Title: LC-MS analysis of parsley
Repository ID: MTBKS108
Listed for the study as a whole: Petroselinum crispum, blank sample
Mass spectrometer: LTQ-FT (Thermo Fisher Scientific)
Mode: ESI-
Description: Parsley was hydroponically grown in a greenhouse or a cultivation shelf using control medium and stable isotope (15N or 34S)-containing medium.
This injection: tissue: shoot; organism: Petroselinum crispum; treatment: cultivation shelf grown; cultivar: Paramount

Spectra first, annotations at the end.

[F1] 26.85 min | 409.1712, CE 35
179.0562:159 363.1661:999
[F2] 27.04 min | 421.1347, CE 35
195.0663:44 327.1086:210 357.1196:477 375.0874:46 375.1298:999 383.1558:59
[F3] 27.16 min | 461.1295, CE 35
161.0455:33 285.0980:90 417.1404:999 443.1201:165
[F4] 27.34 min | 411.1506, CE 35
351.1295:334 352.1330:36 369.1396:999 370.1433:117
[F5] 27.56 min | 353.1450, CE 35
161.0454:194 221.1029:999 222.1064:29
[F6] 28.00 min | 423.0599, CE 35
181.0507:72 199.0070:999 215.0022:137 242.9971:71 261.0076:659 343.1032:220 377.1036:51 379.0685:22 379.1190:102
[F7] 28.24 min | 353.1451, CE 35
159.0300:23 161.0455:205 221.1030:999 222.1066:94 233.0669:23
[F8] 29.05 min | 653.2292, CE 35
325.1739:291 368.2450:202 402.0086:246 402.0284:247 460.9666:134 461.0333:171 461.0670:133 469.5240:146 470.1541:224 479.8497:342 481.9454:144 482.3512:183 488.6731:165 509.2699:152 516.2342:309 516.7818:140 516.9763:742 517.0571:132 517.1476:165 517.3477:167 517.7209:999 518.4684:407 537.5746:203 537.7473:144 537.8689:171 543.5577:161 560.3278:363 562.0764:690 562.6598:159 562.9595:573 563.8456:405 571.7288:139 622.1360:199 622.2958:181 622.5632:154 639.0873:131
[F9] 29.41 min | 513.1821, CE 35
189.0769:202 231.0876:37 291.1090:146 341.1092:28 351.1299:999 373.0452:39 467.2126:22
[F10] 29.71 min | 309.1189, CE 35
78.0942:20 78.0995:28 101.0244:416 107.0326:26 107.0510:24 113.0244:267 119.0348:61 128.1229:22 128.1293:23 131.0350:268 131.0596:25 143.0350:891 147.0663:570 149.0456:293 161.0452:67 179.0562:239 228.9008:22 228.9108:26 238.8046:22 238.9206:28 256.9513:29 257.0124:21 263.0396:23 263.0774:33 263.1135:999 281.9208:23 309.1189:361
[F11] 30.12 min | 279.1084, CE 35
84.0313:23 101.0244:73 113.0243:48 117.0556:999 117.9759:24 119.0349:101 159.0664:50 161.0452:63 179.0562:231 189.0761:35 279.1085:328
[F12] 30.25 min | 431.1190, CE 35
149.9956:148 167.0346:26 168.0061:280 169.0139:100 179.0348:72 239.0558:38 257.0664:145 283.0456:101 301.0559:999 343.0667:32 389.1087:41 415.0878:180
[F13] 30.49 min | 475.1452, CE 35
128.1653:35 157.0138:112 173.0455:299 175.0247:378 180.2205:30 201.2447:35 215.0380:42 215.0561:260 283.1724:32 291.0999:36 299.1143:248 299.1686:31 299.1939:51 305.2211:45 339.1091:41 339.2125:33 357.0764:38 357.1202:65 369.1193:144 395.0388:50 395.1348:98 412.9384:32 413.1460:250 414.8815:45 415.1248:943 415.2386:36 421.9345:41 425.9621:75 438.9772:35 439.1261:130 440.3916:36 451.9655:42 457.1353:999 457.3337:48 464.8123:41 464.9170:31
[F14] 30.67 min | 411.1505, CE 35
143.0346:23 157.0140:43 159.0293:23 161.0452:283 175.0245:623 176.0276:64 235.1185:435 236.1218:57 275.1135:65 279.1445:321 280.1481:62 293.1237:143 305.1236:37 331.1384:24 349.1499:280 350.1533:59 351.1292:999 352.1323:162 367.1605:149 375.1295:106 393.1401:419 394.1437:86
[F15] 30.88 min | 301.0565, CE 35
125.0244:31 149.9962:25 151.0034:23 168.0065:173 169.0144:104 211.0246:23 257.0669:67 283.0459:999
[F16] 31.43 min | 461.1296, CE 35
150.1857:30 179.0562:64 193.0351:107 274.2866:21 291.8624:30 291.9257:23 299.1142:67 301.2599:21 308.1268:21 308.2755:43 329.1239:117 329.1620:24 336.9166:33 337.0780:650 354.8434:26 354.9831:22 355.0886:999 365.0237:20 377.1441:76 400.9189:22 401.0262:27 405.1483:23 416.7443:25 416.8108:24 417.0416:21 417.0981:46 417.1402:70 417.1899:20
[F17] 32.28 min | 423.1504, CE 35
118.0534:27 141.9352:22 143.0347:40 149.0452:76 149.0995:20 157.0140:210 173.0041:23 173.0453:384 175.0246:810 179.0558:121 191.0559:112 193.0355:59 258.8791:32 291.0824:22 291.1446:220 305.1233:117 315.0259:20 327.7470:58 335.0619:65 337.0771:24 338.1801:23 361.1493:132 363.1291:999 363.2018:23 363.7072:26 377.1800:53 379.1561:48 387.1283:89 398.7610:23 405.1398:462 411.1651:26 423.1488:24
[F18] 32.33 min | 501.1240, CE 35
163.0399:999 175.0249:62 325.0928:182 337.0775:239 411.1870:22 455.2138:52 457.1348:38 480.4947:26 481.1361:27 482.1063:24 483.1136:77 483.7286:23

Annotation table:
F1 (409.1712): Ion formula C17H29O11-; adduct and structure open. Confidence 0.99.
Peak assignments: m/z 179.0562 C6H11O6-; m/z 363.1661 C16H27O9-
F2 (421.1347): Ion formula C17H25O12-; adduct and structure open.
Peak assignments: m/z 195.0663 C10H11O4-; m/z 327.1086 C15H19O8-; m/z 357.1196 C16H21O9-; m/z 375.1298 C16H23O10-
F3 (461.1295): Formula only (level 4): C19H26O13, [M-H]-.
Peak assignments: m/z 285.0980 C13H17O7-; m/z 417.1404 C18H25O11-; m/z 443.1201 C19H23O12-
F4 (411.1506): Ion formula C16H27O12-; adduct and structure open. Confidence 0.91.
Peak assignments: m/z 351.1295 C14H23O10-; m/z 369.1396 C14H25O11-
F5 (353.1450): Ion formula C14H25O10-; adduct and structure open. Class: Organooxygen compounds. Confidence 0.99.
Peak assignments: m/z 161.0454 C6H9O5-; m/z 221.1029 C9H17O6-
F6 (423.0599): C15H19O12S-; most likely C15H20O12S as [M-H]-. No structure assigned.
Peak assignments: m/z 181.0507 C9H9O4-; m/z 199.0070 C8H7O4S-; m/z 215.0022 C8H7O5S-; m/z 242.9971 C9H7O6S-; m/z 261.0076 C9H9O7S-; m/z 343.1032 C15H19O9-
Possible structures for C15H20O12S [M-H]- (probability): O=C(O)C(Cc1ccc(OS(=O)(=O)O)cc1)OC1OC(CO)C(O)C(O)C1O (in silico) 0.07; O=C(OC1OC(CO)C(O)C(O)C1O)C(O)Cc1ccc(OS(=O)(=O)O)cc1 (in silico) 0.05; none of these 0.88
F7 (353.1451): Ion formula C14H25O10-; adduct and structure open. Class: Organooxygen compounds. Confidence 0.99.
Peak assignments: m/z 161.0455 C6H9O5-; m/z 221.1030 C9H17O6-
F8 (653.2292): Not annotated.
F9 (513.1821): Ion formula C20H33O15-; adduct and structure open.
Peak assignments: m/z 189.0769 C8H13O5-; m/z 291.1090 C12H19O8-; m/z 351.1299 C14H23O10-
F10 (309.1189): Ion formula C12H21O9-; adduct and structure open. Confidence 0.97.
Peak assignments: m/z 101.0244 C4H5O3-; m/z 113.0244 C5H5O3-; m/z 119.0348 C4H7O4-; m/z 131.0350 C5H7O4-; m/z 143.0350 C6H7O4-; m/z 147.0663 C6H11O4-; m/z 149.0456 C5H9O5-; m/z 161.0452 C6H9O5-; m/z 179.0562 C6H11O6-; m/z 263.1135 C11H19O7-; m/z 309.1189 precursor
F11 (279.1084): C11H19O8-; most likely C11H20O8 as [M-H]-. No structure assigned. Confidence 0.94.
Peak assignments: m/z 101.0244 C4H5O3-; m/z 113.0243 C5H5O3-; m/z 117.0556 C5H9O3-; m/z 119.0349 C4H7O4-; m/z 159.0664 C7H11O4-; m/z 161.0452 C6H9O5-; m/z 179.0562 C6H11O6-; m/z 279.1085 precursor
F12 (431.1190): C18H23O12-; most likely C18H24O12 as [M-H]-. No structure assigned. Confidence 0.74.
Peak assignments: m/z 168.0061 C7H4O5-•; m/z 169.0139 C7H5O5-; m/z 179.0348 C9H7O4-; m/z 257.0664 C11H13O7-; m/z 283.0456 C12H11O8-; m/z 301.0559 C12H13O9-; m/z 389.1087 C16H21O11-; m/z 415.0878 C17H19O12-
F13 (475.1452): Ion formula C20H27O13-; adduct and structure open. Class: Organooxygen compounds. Confidence 0.99.
Peak assignments: m/z 157.0138 C6H5O5-; m/z 173.0455 C7H9O5-; m/z 175.0247 C6H7O6-; m/z 215.0561 C9H11O6-; m/z 299.1143 C14H19O7-; m/z 339.1091 C16H19O8-; m/z 357.1202 C16H21O9-; m/z 369.1193 C17H21O9-; m/z 395.1348 C19H23O9-; m/z 413.1460 C19H25O10-; m/z 415.1248 C18H23O11-; m/z 439.1261 C20H23O11-; m/z 457.1353 C20H25O12-
F14 (411.1505): Ion formula C16H27O12-; adduct and structure open.
Peak assignments: m/z 157.0140 C6H5O5-; m/z 161.0452 C6H9O5-; m/z 175.0245 C6H7O6-; m/z 235.1185 C10H19O6-; m/z 275.1135 C12H19O7-; m/z 279.1445 C12H23O7-; m/z 293.1237 C12H21O8-; m/z 349.1499 C15H25O9-; m/z 351.1292 C14H23O10-; m/z 367.1605 C15H27O10-; m/z 375.1295 C16H23O10-; m/z 393.1401 C16H25O11-
F15 (301.0565): C12H13O9-; most likely C12H14O9 as [M-H]-. No structure assigned. Class: Organooxygen compounds.
Peak assignments: m/z 168.0065 C7H4O5-•; m/z 169.0144 C7H5O5-; m/z 257.0669 C11H13O7-; m/z 283.0459 C12H11O8-
Possible structures for C12H14O9 [M-H]- (probability): O=C(O)c1cc(OC2OCC(O)C(O)C2O)cc(O)c1O (in silico) 0.09; O=C(O)c1c(O)ccc(OC2OCC(O)C(O)C2O)c1O (in silico) 0.03; none of these 0.88
F16 (461.1296): Ion formula probably C19H25O13-.
Peak assignments: m/z 179.0562 C6H11O6-; m/z 193.0351 C6H9O7-; m/z 299.1142 C14H19O7-; m/z 329.1239 C15H21O8-; m/z 337.0780 C12H17O11-; m/z 355.0886 C12H19O12-; m/z 377.1441 C16H25O10-; m/z 417.1402 C18H25O11-
F17 (423.1504): Ion formula C17H27O12-; adduct and structure open.
Peak assignments: m/z 143.0347 C6H7O4-; m/z 149.0452 C5H9O5-; m/z 157.0140 C6H5O5-; m/z 173.0453 C7H9O5-; m/z 175.0246 C6H7O6-; m/z 179.0558 C6H11O6-; m/z 191.0559 C7H11O6-; m/z 193.0355 C6H9O7-; m/z 291.1446 C13H23O7-; m/z 305.1233 C13H21O8-; m/z 335.0619 C12H15O11-; m/z 361.1493 C16H25O9-; m/z 363.1291 C15H23O10-; m/z 387.1283 C17H23O10-; m/z 405.1398 C17H25O11-; m/z 423.1488 precursor
F18 (501.1240): Ion formula C21H25O14-; adduct and structure open.
Peak assignments: m/z 163.0399 C9H7O3-; m/z 175.0249 C6H7O6-; m/z 325.0928 C15H17O8-; m/z 337.0775 C12H17O11-; m/z 483.1136 C21H23O13-
